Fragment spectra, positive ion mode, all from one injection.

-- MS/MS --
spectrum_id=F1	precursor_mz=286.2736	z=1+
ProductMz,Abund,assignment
60.0449,11,C2H6NO+
67.0545,7,C5H7+
71.0857,6,C5H11+
81.0700,7,C6H9+
83.0491,5,C5H7O+
96.0375,6,
109.1013,6,C8H13+ (C9H23NO2 lost)
166.8324,6,
231.2533,6,
240.2677,8,C16H34N+ (CH2O2 lost)
240.9104,7,
256.2629,47,C16H34NO+ (CH2O lost)
268.2636,29,C17H34NO+ (H2O lost)
286.2738,100,precursor
Result: Composition C17H36NO2+; not identified further. Estimated probability 1.00. Eluted at 5.9 min.
Candidates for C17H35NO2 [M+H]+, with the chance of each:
3-dehydro-15-methylhexadecasphinganine, CC(C)CCCCCCCCCCCC(=O)C(N)CO, p=0.14
2-amino-1-hydroxyheptadecan-3-one, CCCCCCCCCCCCCCC(=O)C(N)CO, p=0.04
none of these, p=0.82

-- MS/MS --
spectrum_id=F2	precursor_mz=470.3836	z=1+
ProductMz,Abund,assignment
60.0815,17,C3H10N+
67.0549,7,C5H7+
69.0704,4,C5H9+
81.0705,14,C6H9+
83.0860,4,
85.0285,100,C4H5O2+
90.9648,3,
93.0701,11,C7H9+
95.0857,4,C7H11+
107.0858,6,C8H11+
109.1018,5,C8H13+
119.0858,6,C9H11+
121.1017,17,C9H13+
123.1176,3,
133.1019,3,
135.1171,6,C10H15+
144.1022,4,C7H14NO2+
151.1122,3,
159.1167,4,C12H15+
161.1330,4,C12H17+
173.1337,3,
277.2165,5,
Result: CAR 20:1;O, C27H51NO5, [M+H]+; acylcarnitine by its class-specific fragments. Eluted at 5.9 min.

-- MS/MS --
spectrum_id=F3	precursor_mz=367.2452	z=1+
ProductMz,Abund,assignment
55.0549,2,C4H7+
57.0340,2,C3H5O+
67.0545,3,C5H7+
71.0859,9,C5H11+
81.0701,4,C6H9+
83.0856,2,C6H11+
93.0699,3,C7H9+
95.0856,4,C7H11+
97.1012,4,C7H13+
99.0804,3,C6H11O+
107.0856,3,C8H11+
109.1012,3,C8H13+
125.0959,3,C8H13O+
133.1012,2,C10H13+
135.1171,2,C10H15+
151.1128,2,
159.1161,3,C12H15+
197.9038,2,
293.2103,28,C18H29O3+ (C3H6O2 lost)
294.2158,2,
349.2365,4,C21H33O4+ (H2O lost)
367.2458,100,precursor
Result: Composition C21H35O5+; not identified further. Estimated probability 0.96. Eluted at 5.6 min.

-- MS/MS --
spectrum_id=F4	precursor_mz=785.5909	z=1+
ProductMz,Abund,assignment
81.0701,5,C6H9+
95.0855,4,C7H11+
109.1010,4,
121.1009,3,
135.1167,7,C10H15+
147.1169,4,
149.1324,6,C11H17+
161.1323,6,C12H17+
163.1480,4,
175.1480,5,C13H19+
189.1638,4,
195.1377,6,C12H19O2+
215.1792,8,C16H23+
221.1535,6,C14H21O2+
243.2102,4,C18H27+
247.1695,5,C16H23O2+
261.1843,4,
275.1999,3,
321.2571,5,C24H33+
339.2678,14,C24H35O+
357.2786,100,C24H37O2+
358.2820,11,
Result: Composition C48H81O8+; not identified further. Estimated probability 1.00. Eluted at 5.8 min.
Candidates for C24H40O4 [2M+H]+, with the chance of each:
Deoxycholic acid, CC(CCC(=O)O)C1CCC2C3CCC4CC(O)CCC4(C)C3CC(O)C12C, p=0.30
ChenoDeoxyCholic acid, CC(CCC(=O)O)C1CCC2C3C(O)CC4CC(O)CCC4(C)C3CCC12C, p=0.13
Hyodeoxycholic acid, CC(CCC(=O)O)C1CCC2C3CC(O)C4CC(O)CCC4(C)C3CCC12C, p=0.05
CC(CCC(=O)O)C1CCC2C3CCC4CC(O)CCC4(C)C3C(O)CC12C, p=0.04
1beta,3alpha-Dihydroxy-5beta-cholan-24-oic Acid, CC(CCC(=O)O)C1CCC2C3CCC4CC(O)CC(O)C4(C)C3CCC12C, p=0.03
none of these, p=0.45

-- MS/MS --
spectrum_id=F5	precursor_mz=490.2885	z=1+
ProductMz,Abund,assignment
62.0279,4,
78.9118,4,
81.0700,6,C6H9+
86.0965,17,C5H12N+
93.9486,4,
95.0855,8,C7H11+
104.1068,100,C5H14NO+
105.0702,6,C8H9+
119.0855,4,C9H11+
135.1156,4,
146.9816,21,C2H5NaO4P+
147.1166,6,C11H15+
177.1638,7,C13H21+
203.0215,4,
346.8692,5,
401.2397,6,
412.2015,9,
431.2136,44,
490.2916,21,precursor
Result: Lipid LPC 14:0 (C22H46NO7P, [M+Na]+); chains and positions are not fixed. Estimated probability 0.95. Eluted at 5.7 min.

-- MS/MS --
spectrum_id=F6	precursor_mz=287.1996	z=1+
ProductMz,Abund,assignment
81.0700,7,C6H9+
93.0698,5,C7H9+ (C12H18O2 lost)
95.0856,5,C7H11+ (C12H16O2 lost)
105.0698,6,C8H9+ (C11H18O2 lost)
107.0855,7,C8H11+ (C11H16O2 lost)
119.0855,5,C9H11+ (C10H16O2 lost)
121.1013,6,C9H13+ (C10H14O2 lost)
131.0854,7,C10H11+ (C9H16O2 lost)
133.1011,5,C10H13+ (C9H14O2 lost)
135.1165,4,C10H15+ (C9H12O2 lost)
145.1013,8,C11H13+ (C8H14O2 lost)
159.1169,8,C12H15+ (C7H12O2 lost)
171.1161,4,C13H15+ (C6H12O2 lost)
173.1323,6,C13H17+ (C6H10O2 lost)
185.1326,2,C14H17+ (C5H10O2 lost)
187.1479,2,C14H19+ (C5H8O2 lost)
227.1434,2,C16H19O+ (C3H8O lost)
227.1792,24,C17H23+ (C2H4O2 lost)
251.1792,7,C19H23+ (2 H2O lost)
265.1105,7,
269.1895,16,C19H25O+ (H2O lost)
287.2001,100,precursor
Result: Composition C19H27O2+; not identified further. Estimated probability 1.00. Eluted at 5.7 min.

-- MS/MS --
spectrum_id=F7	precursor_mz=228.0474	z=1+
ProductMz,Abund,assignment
81.0701,5,
95.0853,6,
97.0646,6,
107.0493,6,C7H7O+ (C6H3NS lost)
107.0854,5,
143.0851,6,
157.1016,10,
159.0266,27,C10H7S+ (C3H3NO lost)
167.0734,8,C12H9N+•
171.1170,7,
183.0675,19,C12H9NO+•
185.1324,10,
187.1142,5,
194.0604,21,C13H8NO+ (H2S lost)
195.0677,30,C13H9NO+•
196.0721,6,
200.0529,23,C12H10NS+ (CO lost)
201.1488,5,
228.0479,100,precursor
Result: Composition C13H10NOS+; not identified further. Estimated probability 1.00. Eluted at 5.6 min.

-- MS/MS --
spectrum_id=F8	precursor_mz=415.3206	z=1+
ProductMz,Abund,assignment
69.0701,23,
95.0855,10,C7H11+
107.0852,10,C8H11+
109.1012,17,C8H13+
119.0855,100,C9H11+
121.1010,21,C9H13+
125.0961,10,
131.0854,10,C10H11+
133.1011,10,C10H13+
135.1166,6,C10H15+
145.1017,10,C11H13+
147.1170,20,C11H15+
157.1015,29,C12H13+
159.1168,17,C12H15+
161.1327,12,C12H17+
171.1172,8,C13H15+
253.1949,59,C19H25+ (C8H18O3 lost)
255.2106,6,
271.2053,99,C19H27O+ (C8H16O2 lost)
272.2088,11,
273.2214,14,
415.3232,28,precursor
Result: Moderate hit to diosgenin, C1CC2(C)C(CC3OC4(CCC(C)CO4)C(C)C32)C2CC=C3CC(O)CCC3(C)C12; C27H42O3 as [M+H]+. The formula is firmer than the structure. Eluted at 5.9 min.

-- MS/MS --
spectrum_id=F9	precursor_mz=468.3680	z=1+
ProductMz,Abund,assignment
81.0701,7,C6H9+
93.0699,9,C7H9+
95.0854,20,C7H11+
99.9641,7,
105.0700,8,C8H9+
109.1015,9,C8H13+
119.0855,7,C9H11+
121.1012,6,C9H13+
133.1008,8,C10H13+
158.8111,5,
159.1174,6,C12H15+
161.1331,7,C12H17+
173.0217,6,
205.1595,6,
273.2957,7,
325.8634,6,
363.1049,6,
397.3102,100,C27H41O2+ (H9NO3 lost)
398.3121,7,
415.3209,46,C27H43O3+ (2 H2O + NH3 lost)
Result: Level 3: C27H46O5 | [M+NH4]+ | trihydroxycholestanoic acid or isomer | CC(CCCC(C)C1CCC2C3C(O)CC4CC(O)CCC4(C)C3CC(O)C12C)C(=O)O. Eluted at 5.8 min.

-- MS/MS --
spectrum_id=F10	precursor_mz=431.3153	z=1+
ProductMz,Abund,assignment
85.0651,7,C5H9O+
93.0698,4,C7H9+
95.0852,5,C7H11+
107.0856,4,
109.1013,8,C8H13+
113.0589,5,C6H9O2+
121.1011,7,C9H13+
133.1008,5,C10H13+
145.1014,5,C11H13+
147.1168,7,C11H15+
157.1014,19,C12H13+
159.1166,8,C12H15+
171.1162,4,C13H15+
173.1329,4,C13H17+
185.1331,5,C14H17+
253.1944,58,C19H25+ (C8H18O4 lost)
271.2053,100,C19H27O+ (C8H16O3 lost)
272.2084,6,
289.2158,27,C19H29O2+ (C8H14O2 lost)
413.2380,13,
413.3056,23,C27H41O3+ (H2O lost)
431.3190,6,precursor
Result: Composition C27H43O4+; not identified further. Likely class: Steroids and steroid derivatives. Estimated probability 1.00. Eluted at 5.7 min.

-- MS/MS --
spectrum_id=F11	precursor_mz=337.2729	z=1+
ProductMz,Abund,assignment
55.0547,34,C4H7+
57.0339,29,C3H5O+
57.0703,10,C4H9+
67.0545,63,C5H7+
69.0701,63,C5H9+
79.0543,20,C6H7+
81.0700,94,C6H9+
83.0856,34,C6H11+
91.0543,9,C7H7+
93.0698,27,C7H9+
95.0854,80,C7H11+
97.1010,15,C7H13+
105.0699,11,C8H9+
107.0852,18,C8H11+
109.1012,36,C8H13+
119.0857,12,C9H11+
121.1009,13,C9H13+
123.1166,17,C9H15+
133.1009,13,C10H13+
135.1165,10,C10H15+
161.1325,10,C12H17+ (C9H20O3 lost)
337.2740,100,precursor
Result: Composition C21H37O3+; not identified further. Estimated probability 1.00. Eluted at 6.0 min.

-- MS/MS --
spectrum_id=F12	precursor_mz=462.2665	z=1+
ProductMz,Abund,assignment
81.0700,13,C6H9+
93.0700,9,C7H9+
95.0854,12,C7H11+
105.0697,9,C8H9+
107.0855,23,C8H11+
121.1010,11,C9H13+
126.0219,100,C2H8NO3S+
145.1010,10,C11H13+
147.1169,10,C11H15+
157.1016,9,C12H13+
159.1166,11,C12H15+
171.1164,9,C13H15+
185.1324,12,C14H17+
199.1475,10,C15H19+
208.0647,36,C7H14NO4S+
209.1328,51,C16H17+
213.1642,12,C16H21+
227.1439,25,C16H19O+
227.1797,7,C17H23+
319.2428,39,C24H31+ (C2H9NO4S lost)
337.2518,82,C24H33O+ (C2H7NO3S lost)
462.2678,84,precursor
Result: Level 3: related to the [M+H-2H2O]+ ion of taurohyocholic acid, CC(CCC(=O)NCCS(=O)(=O)O)C1CCC2C3C(O)C(O)C4CC(O)CCC4(C)C3CCC12C, with -H2O (-18.0106 Da). Ion formula C26H40NO4S+. The formula is firmer than the structure. Eluted at 6.1 min.

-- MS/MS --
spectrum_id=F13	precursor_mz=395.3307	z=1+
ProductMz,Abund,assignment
81.0700,35,C6H9+
85.0286,22,
95.0856,37,C7H11+
107.0852,27,C8H11+
109.1009,25,C8H13+
119.0854,42,C9H11+
121.1011,23,C9H13+
133.1011,25,C10H13+
135.1171,16,C10H15+
145.1013,23,C11H13+
147.1167,24,C11H15+
149.1321,42,C11H17+
159.1164,29,C12H15+
161.1327,16,C12H17+
173.1324,49,C13H17+
175.1483,26,C13H19+
187.1482,40,C14H19+
189.1637,21,C14H21+
199.1484,18,C15H19+ (C13H24O lost)
201.1638,21,C15H21+ (C13H22O lost)
355.2164,17,
395.3301,100,precursor
Result: Composition C28H43O+; not identified further. Estimated probability 0.97. Eluted at 6.0 min.

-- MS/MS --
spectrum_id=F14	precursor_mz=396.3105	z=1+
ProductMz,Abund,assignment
55.0547,3,
57.0339,2,
60.0812,15,C3H10N+
67.0547,2,
69.0702,7,C5H9+
81.0699,5,C6H9+
83.0857,3,
85.0285,100,C4H5O2+
86.0317,2,
95.0855,5,C7H11+
97.1010,3,
109.1011,3,
119.0855,2,
121.1010,2,
135.1166,2,
144.1016,4,C7H14NO2+
147.1166,2,
159.1167,2,
161.1324,3,
217.1949,2,
253.1943,5,
396.3106,45,precursor
Result: Composition C23H42NO4+; not identified further. Estimated probability 1.00. Eluted at 5.9 min.

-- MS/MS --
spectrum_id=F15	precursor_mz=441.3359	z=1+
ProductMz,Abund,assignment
81.0699,45,C6H9+
95.0854,85,C7H11+
107.0854,44,C8H11+
109.1011,72,C8H13+
119.0857,46,C9H11+
121.1012,83,C9H13+
123.1163,33,C9H15+
133.1009,35,C10H13+
135.1168,54,C10H15+
147.1168,40,C11H15+
149.1324,74,C11H17+
159.1168,36,C12H15+
161.1326,45,C12H17+
163.1478,39,C12H19+
173.1327,37,C13H17+
175.1480,43,C13H19+
177.1634,46,C13H21+
187.1483,45,C14H19+
189.1642,32,C14H21+
203.1794,54,C15H23+
423.3249,35,C29H43O2+ (H2O lost)
441.3366,100,precursor
Result: Composition C29H45O3+; not identified further. Estimated probability 1.00. Eluted at 6.0 min.

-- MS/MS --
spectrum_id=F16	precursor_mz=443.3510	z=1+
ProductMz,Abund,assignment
81.0702,36,C6H9+
95.0856,44,C7H11+
105.0701,27,C8H9+
107.0851,14,C8H11+
109.1011,61,C8H13+
119.0858,44,C9H11+
121.1013,38,C9H13+
133.1013,16,C10H13+
135.1170,36,C10H15+
145.1013,29,C11H13+
147.1172,37,C11H15+
149.0960,100,C10H13O+
149.1330,33,C11H17+
159.1165,53,C12H15+
161.1324,50,C12H17+
163.1485,31,C12H19+
173.1332,31,C13H17+
175.1483,33,C13H19+
177.1638,16,C13H21+
189.1644,36,C14H21+
425.3430,30,C29H45O2+ (H2O lost)
443.3511,33,precursor
Result: Composition C29H47O3+; not identified further. Estimated probability 0.99. Eluted at 5.9 min.

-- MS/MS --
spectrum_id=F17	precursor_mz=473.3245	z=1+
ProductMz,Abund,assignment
69.0703,5,
81.0700,9,C6H9+
93.0702,4,C7H9+
95.0855,14,C7H11+
105.0701,4,C8H9+
107.0854,9,C8H11+
109.1010,4,C8H13+
119.0858,4,C9H11+
121.1010,12,C9H13+
133.1012,11,C10H13+
145.1006,5,C11H13+
147.1169,5,C11H15+
149.1322,11,C11H17+
161.1325,10,C12H17+
173.1322,9,C13H17+
175.1484,9,C13H19+
177.1630,16,C13H21+
187.1481,8,C14H19+
189.1637,15,C14H21+
409.3100,14,C28H41O2+ (CH2O2 + H2O lost)
427.3193,4,C28H43O3+ (CH2O2 lost)
473.3230,100,precursor
Result: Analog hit: Platanic acid | CC(=O)C1CCC2(C(=O)O)CCC3(C)C(CCC4C5(C)CCC(O)C(C)(C)C5CCC43C)C12 | [M+H]+ | delta +13.9793 | +O -H2. Formula C29H44O5, [M+H]+. The formula is firmer than the structure. Eluted at 5.8 min.

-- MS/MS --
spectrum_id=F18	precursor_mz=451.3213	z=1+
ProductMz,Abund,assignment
81.0701,23,C6H9+
93.0700,23,C7H9+
95.0854,54,C7H11+
107.0855,39,C8H11+
109.1013,47,C8H13+
119.0860,36,C9H11+
121.1013,23,C9H13+
133.1011,37,C10H13+
135.1169,27,C10H15+
145.1008,34,C11H13+
147.1168,27,C11H15+
149.1325,20,C11H17+
159.1171,40,C12H15+
161.1326,20,C12H17+
171.1170,31,C13H15+
173.1321,35,C13H17+
185.0956,19,C13H13O+
187.1482,19,C14H19+
189.1638,28,C14H21+
201.1637,53,C15H21+
215.1796,36,C16H23+
451.3207,100,precursor
Result: Composition C30H43O3+; not identified further. Estimated probability 1.00. Eluted at 5.7 min.

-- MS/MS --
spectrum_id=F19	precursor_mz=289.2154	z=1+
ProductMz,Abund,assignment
79.0546,6,C6H7+
81.0702,19,C6H9+
93.0699,10,C7H9+ (C12H20O2 lost)
95.0856,24,C7H11+ (C12H18O2 lost)
105.0696,17,C8H9+ (C11H20O2 lost)
107.0854,22,C8H11+ (C11H18O2 lost)
109.1012,20,C8H13+ (C11H16O2 lost)
119.0856,17,C9H11+ (C10H18O2 lost)
121.1012,25,C9H13+ (C10H16O2 lost)
133.1013,16,C10H13+ (C9H16O2 lost)
135.1172,7,C10H15+ (C9H14O2 lost)
147.1171,31,C11H15+ (C8H14O2 lost)
149.1321,17,C11H17+ (C8H12O2 lost)
157.1014,8,C12H13+ (C7H16O2 lost)
175.1484,6,C13H19+ (C6H10O2 lost)
189.1635,10,C14H21+ (C5H8O2 lost)
225.1656,7,
253.1951,29,C19H25+ (2 H2O lost)
258.0580,7,
265.1106,16,
271.2058,26,C19H27O+ (H2O lost)
289.2161,100,precursor
Result: Composition C19H29O2+; not identified further. Estimated probability 1.00. Eluted at 5.7 min.

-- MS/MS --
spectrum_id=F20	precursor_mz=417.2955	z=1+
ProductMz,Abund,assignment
60.0448,9,C2H6NO+
67.0548,3,
69.0702,3,
81.0700,2,
83.0858,3,
95.0856,3,
106.0499,36,C3H8NO3+
116.0343,20,C4H6NO3+
119.0855,27,C9H11+
120.0888,19,
121.0647,3,
135.1170,2,
145.0606,100,C5H9N2O3+
163.0720,4,
175.1482,2,
237.2215,15,C16H29O+ (C5H12N2O5 lost)
266.2471,10,C17H32NO+ (C4H9NO5 lost)
284.2587,4,C17H34NO2+ (C4H7NO4 lost)
312.2520,15,C18H34NO3+ (C3H7NO3 lost)
381.2758,11,C21H37N2O4+ (2 H2O lost)
399.2846,14,C21H39N2O5+ (H2O lost)
400.2891,3,
Result: C21H41N2O6+; most likely C21H40N2O6 as [M+H]+. No structure assigned. Likely class: Carboxylic acids and derivatives. Estimated probability 0.96. Eluted at 6.1 min.
Candidates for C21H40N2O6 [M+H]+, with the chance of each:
CCCCCCCCCCCCCC(O)CC(=O)NCC(=O)NC(CO)C(=O)O (in silico), p=0.15
CC(C)CCCCCCCCCCC(O)CC(=O)NCC(=O)NC(CO)C(=O)O (in silico), p=0.06
none of these, p=0.79

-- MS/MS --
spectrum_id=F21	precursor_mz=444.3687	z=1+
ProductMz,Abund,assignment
60.0814,10,C3H10N+
81.0702,11,C6H9+
85.0285,100,C4H5O2+
95.0859,24,C7H11+
107.0860,10,C8H11+
109.1013,18,C8H13+
118.0867,8,C5H12NO2+
119.0857,8,C9H11+
121.1011,8,C9H13+
133.1012,8,C10H13+
135.1172,11,C10H15+
145.1007,10,C11H13+
147.1171,11,C11H15+
149.0967,6,C10H13O+
149.1327,8,C11H17+
157.1010,8,C12H13+
164.0706,9,C9H10NO2+
187.1485,7,C14H19+
253.1963,27,
271.2055,38,
427.2834,8,
444.3696,48,precursor
Result: CAR 18:0;O, C25H49NO5, [M+H]+; acylcarnitine by its class-specific fragments. Eluted at 5.7 min.

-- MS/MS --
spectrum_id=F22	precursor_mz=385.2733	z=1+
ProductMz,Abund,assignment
55.0548,17,C4H7+
57.0339,16,C3H5O+
67.0545,100,C5H7+
69.0703,19,C5H9+
79.0544,65,C6H7+
81.0700,58,C6H9+
91.0542,73,C7H7+
93.0698,81,C7H9+
95.0855,40,C7H11+
105.0699,49,C8H9+
107.0851,35,C8H11+
109.1013,16,C8H13+
117.0696,35,C9H9+
119.0857,31,C9H11+
121.1013,17,C9H13+
131.0856,37,C10H11+
133.1006,29,C10H13+
143.0858,19,C11H11+
145.1013,24,C11H13+
147.1169,21,C11H15+
159.1172,18,C12H15+
385.2740,73,precursor
Result: Composition C25H37O3+; not identified further. Estimated probability 0.99. Eluted at 6.1 min.

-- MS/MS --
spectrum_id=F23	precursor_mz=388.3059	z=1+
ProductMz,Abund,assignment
58.0656,6,C3H8N+
81.0699,9,C6H9+
82.0653,5,C5H8N+
86.0601,63,C4H8NO+
88.0756,10,C4H10NO+
90.0548,9,C3H8NO2+
93.0702,5,C7H9+
95.0856,20,C7H11+
102.0548,8,C4H8NO2+
104.0702,5,C4H10NO2+
119.0848,5,C9H11+
132.0653,100,C5H10NO3+
147.1165,5,C11H15+
229.0514,9,
242.8302,5,
288.0750,4,
324.2932,8,
342.3001,8,C20H40NO3+ (CH2O2 lost)
352.2827,5,
367.7168,5,
370.2938,18,C21H40NO4+ (H2O lost)
388.3059,41,precursor
Result: C21H42NO5+; most likely C21H41NO5 as [M+H]+. No structure assigned. Estimated probability 0.83. Eluted at 5.6 min.

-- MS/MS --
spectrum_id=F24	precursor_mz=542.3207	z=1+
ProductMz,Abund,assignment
81.0700,2,
86.0965,15,C5H12N+
93.0696,2,
95.0854,2,
104.1069,100,C5H14NO+
105.1103,3,
146.9816,17,C2H5NaO4P+
337.2741,5,C21H37O3+
483.2477,36,C23H41NaO7P+ (C3H9N lost)
484.2513,2,
542.3190,5,precursor
Result: C26H50NNaO7P+; most likely C26H50NO7P as [M+Na]+. No structure assigned. Estimated probability 0.99. Eluted at 6.0 min.

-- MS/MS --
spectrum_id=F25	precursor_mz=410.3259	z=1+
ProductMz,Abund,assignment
81.0699,50,C6H9+
93.0702,32,C7H9+
95.0854,73,C7H11+
105.0700,28,C8H9+
107.0852,53,C8H11+
109.1011,46,C8H13+
121.1010,54,C9H13+
133.1015,34,C10H13+
135.1166,48,C10H15+
147.1174,33,C11H15+
149.1325,48,C11H17+
159.1177,27,C12H15+
161.1319,44,C12H17+
173.1325,28,C13H17+
175.1487,31,C13H19+
187.1486,27,C14H19+
238.2536,32,C16H32N+ (C8H12O4 lost)
243.2101,57,
244.2147,47,
338.2550,43,
356.2657,67,
357.2778,100,C24H37O2+ (2 H2O + NH3 lost)
Result: Composition C24H44NO4+; not identified further. Estimated probability 1.00. Eluted at 5.8 min.

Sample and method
Organism: Mus musculus
Instrument: Q Exactive
Preparation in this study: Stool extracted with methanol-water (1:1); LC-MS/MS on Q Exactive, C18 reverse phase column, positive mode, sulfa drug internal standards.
Sample metadata: method: C18 reverse phase, positive mode, Q Exactive; extract: methanol-water (1:1); latitude and longitude as deposited: 42.06 N, 87.67 W; sleep: ad libitum; treatment: MV; time: pre sleep deprivation; material: stool; strain: C57BL/6N
Study: ONR Primary - Stool
Keywords: sleep, GNPS, ONR, Stool, Metabolomics
